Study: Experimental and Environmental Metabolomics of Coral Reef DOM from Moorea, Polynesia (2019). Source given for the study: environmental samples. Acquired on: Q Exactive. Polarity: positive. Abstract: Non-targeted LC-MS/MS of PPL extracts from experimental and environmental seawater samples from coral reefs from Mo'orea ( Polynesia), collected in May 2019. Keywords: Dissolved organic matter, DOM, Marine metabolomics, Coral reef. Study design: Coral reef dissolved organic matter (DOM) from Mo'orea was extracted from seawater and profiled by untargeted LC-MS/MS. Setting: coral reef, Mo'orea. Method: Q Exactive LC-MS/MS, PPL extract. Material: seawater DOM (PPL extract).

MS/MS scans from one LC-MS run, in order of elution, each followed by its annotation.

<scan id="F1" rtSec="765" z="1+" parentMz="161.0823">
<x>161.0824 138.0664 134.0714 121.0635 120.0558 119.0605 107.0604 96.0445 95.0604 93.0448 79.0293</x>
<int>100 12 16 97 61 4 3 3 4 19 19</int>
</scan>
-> Composition C8H9N4+; not identified further. Estimated probability 1.00.
Peak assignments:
- 161.0824: C8H9N4+ precursor
- 134.0714: C7H8N3+ loss of HCN
- 121.0635: C6H7N3+•
- 120.0558: C6H6N3+ loss of C2H3N
- 119.0605: C7H7N2+ loss of CH2N2
- 95.0604: C5H7N2+ loss of C3H2N2
- 93.0448: C5H5N2+ loss of C3H4N2
- 79.0293: C4H3N2+ loss of C4H6N2

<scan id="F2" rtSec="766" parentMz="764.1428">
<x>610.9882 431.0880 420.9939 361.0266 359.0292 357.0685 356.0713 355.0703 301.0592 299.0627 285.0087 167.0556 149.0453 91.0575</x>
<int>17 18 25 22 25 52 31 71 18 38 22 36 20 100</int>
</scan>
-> No confident match or formula.

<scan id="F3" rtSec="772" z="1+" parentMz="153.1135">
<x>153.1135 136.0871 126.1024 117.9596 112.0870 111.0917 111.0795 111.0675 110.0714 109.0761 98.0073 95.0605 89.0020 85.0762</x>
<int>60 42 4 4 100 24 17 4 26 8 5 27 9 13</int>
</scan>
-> Composition C7H13N4+; not identified further. Estimated probability 1.00.
Peak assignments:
- 153.1135: C7H13N4+ precursor
- 136.0871: C7H10N3+ loss of NH3
- 126.1024: C6H12N3+ loss of HCN
- 112.0870: C5H10N3+ loss of C2H3N
- 111.0917: C6H11N2+ loss of CH2N2
- 111.0675: C4H7N4+ loss of C3H6
- 110.0714: C5H8N3+ loss of C2H5N
- 109.0761: C6H9N2+ loss of CH4N2
- 95.0605: C5H7N2+ loss of C2H6N2
- 85.0762: C4H9N2+ loss of C3H4N2

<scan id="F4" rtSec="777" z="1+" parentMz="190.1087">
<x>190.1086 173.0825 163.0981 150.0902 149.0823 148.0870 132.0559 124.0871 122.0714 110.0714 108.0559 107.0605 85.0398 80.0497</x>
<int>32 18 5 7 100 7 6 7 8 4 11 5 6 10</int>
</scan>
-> Composition C9H12N5+; not identified further. Estimated probability 0.99.
Peak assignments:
- 190.1086: C9H12N5+ precursor
- 173.0825: C9H9N4+ loss of NH3
- 163.0981: C8H11N4+ loss of HCN
- 149.0823: C7H9N4+ loss of C2H3N
- 148.0870: C8H10N3+ loss of CH2N2
- 132.0559: C7H6N3+ loss of C2H6N2
- 124.0871: C6H10N3+ loss of C3H2N2
- 122.0714: C6H8N3+ loss of C3H4N2
- 108.0559: C5H6N3+ loss of C4H6N2
- 107.0605: C6H7N2+ loss of C3H5N3
- 80.0497: C5H6N+

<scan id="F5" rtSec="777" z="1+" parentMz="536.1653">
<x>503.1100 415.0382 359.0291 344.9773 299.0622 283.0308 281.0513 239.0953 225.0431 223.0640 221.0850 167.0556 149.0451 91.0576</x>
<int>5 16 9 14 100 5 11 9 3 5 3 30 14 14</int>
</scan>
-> No annotation.

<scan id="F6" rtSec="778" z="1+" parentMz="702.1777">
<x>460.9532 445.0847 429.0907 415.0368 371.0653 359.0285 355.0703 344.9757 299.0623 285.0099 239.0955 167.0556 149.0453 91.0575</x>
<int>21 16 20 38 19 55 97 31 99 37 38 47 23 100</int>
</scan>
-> No confident match or formula.

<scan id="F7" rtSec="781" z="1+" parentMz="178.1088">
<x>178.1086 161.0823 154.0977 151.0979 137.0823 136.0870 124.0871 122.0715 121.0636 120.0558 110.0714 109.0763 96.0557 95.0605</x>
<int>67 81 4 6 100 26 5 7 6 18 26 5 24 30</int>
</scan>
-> Composition C8H12N5+; not identified further. Estimated probability 1.00.
Peak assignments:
- 178.1086: C8H12N5+ precursor
- 161.0823: C8H9N4+ loss of NH3
- 151.0979: C7H11N4+ loss of HCN
- 137.0823: C6H9N4+ loss of C2H3N
- 136.0870: C7H10N3+ loss of CH2N2
- 124.0871: C6H10N3+ loss of C2H2N2
- 122.0715: C6H8N3+ loss of C2H4N2
- 120.0558: C6H6N3+ loss of C2H6N2
- 110.0714: C5H8N3+ loss of C3H4N2
- 109.0763: C6H9N2+ loss of C2H3N3
- 96.0557: C4H6N3+ loss of C4H6N2
- 95.0605: C5H7N2+ loss of C3H5N3

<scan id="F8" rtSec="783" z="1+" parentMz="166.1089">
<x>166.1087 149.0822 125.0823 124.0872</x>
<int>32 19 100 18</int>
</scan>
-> Composition C7H12N5+; not identified further. Estimated probability 1.00.
Peak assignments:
- 166.1087: C7H12N5+ precursor
- 149.0822: C7H9N4+ loss of NH3
- 125.0823: C5H9N4+ loss of C2H3N
- 124.0872: C6H10N3+ loss of CH2N2

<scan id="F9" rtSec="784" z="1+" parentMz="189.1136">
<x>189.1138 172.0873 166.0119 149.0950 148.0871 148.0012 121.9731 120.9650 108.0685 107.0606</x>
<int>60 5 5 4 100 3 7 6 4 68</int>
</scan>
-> Composition C10H13N4+; not identified further. Estimated probability 0.99.
Peak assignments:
- 189.1138: C10H13N4+ precursor
- 172.0873: C10H10N3+ loss of NH3
- 148.0871: C8H10N3+ loss of C2H3N
- 107.0606: C6H7N2+ loss of C4H6N2

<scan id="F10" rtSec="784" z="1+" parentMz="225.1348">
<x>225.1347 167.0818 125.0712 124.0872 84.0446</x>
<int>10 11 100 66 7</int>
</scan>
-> Tentative composition C10H17N4O2+. Another ion of the same compound would help confirm this. Estimated probability 0.89.
Peak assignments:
- 225.1347: C10H17N4O2+ precursor
- 167.0818: C8H11N2O2+ loss of C2H6N2
- 125.0712: C6H9N2O+
- 124.0872: C6H10N3+
- 84.0446: C4H6NO+

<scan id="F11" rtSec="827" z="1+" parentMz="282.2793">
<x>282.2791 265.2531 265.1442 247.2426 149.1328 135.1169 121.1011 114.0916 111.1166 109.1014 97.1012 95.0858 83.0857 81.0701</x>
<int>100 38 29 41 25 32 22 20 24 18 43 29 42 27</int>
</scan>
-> [M+H]+ of C18H35NO. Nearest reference: FA 18:1 amide; the fit is partial.
Peak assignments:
- 282.2791: C18H36NO+ precursor
- 265.2531: C18H33O+ loss of NH3
- 247.2426: C18H31+ loss of H2O + NH3
- 149.1328: C11H17+
- 135.1169: C10H15+
- 121.1011: C9H13+
- 114.0916: C6H12NO+
- 111.1166: C8H15+
- 109.1014: C8H13+
- 97.1012: C7H13+
- 95.0858: C7H11+
- 83.0857: C6H11+
- 81.0701: C6H9+

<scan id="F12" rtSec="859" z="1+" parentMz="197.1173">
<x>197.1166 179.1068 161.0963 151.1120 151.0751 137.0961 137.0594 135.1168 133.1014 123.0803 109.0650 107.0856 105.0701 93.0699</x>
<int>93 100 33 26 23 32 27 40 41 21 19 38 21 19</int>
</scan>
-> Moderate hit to Loliolide, CC1(C)CC(O)CC2(C)OC(=O)C=C12; C11H16O3 as [M+H]+. The formula is firmer than the structure.
Peak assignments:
- 197.1166: C11H17O3+ precursor
- 179.1068: C11H15O2+ loss of H2O
- 161.0963: C11H13O+ loss of 2 H2O
- 151.1120: C10H15O+ loss of CH2O2
- 151.0751: C9H11O2+ loss of C2H6O
- 137.0961: C9H13O+ loss of C2H4O2
- 137.0594: C8H9O2+ loss of C3H8O
- 135.1168: C10H15+ loss of CH2O3
- 133.1014: C10H13+ loss of CH2O2 + H2O
- 123.0803: C8H11O+ loss of C3H6O2
- 109.0650: C7H9O+ loss of C4H8O2
- 107.0856: C8H11+ loss of C3H6O3
- 105.0701: C8H9+ loss of C3H8O3
- 93.0699: C7H9+

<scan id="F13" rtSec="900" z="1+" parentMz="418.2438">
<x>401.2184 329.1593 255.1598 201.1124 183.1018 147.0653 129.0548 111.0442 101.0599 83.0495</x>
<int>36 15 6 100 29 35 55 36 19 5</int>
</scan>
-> [M+NH4]+ of C20H32O8. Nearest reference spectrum (AA-BD)2 cylic, O=C1CCCCC(=O)OCCCCOC(=O)CCCCC(=O)OCCCCO1; the fit is partial, so an isomer is as likely.
Peak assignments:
- 401.2184: C20H33O8+ loss of NH3
- 255.1598: C14H23O4+
- 201.1124: C10H17O4+
- 183.1018: C10H15O3+
- 147.0653: C6H11O4+
- 129.0548: C6H9O3+
- 111.0442: C6H7O2+
- 101.0599: C5H9O2+
- 83.0495: C5H7O+
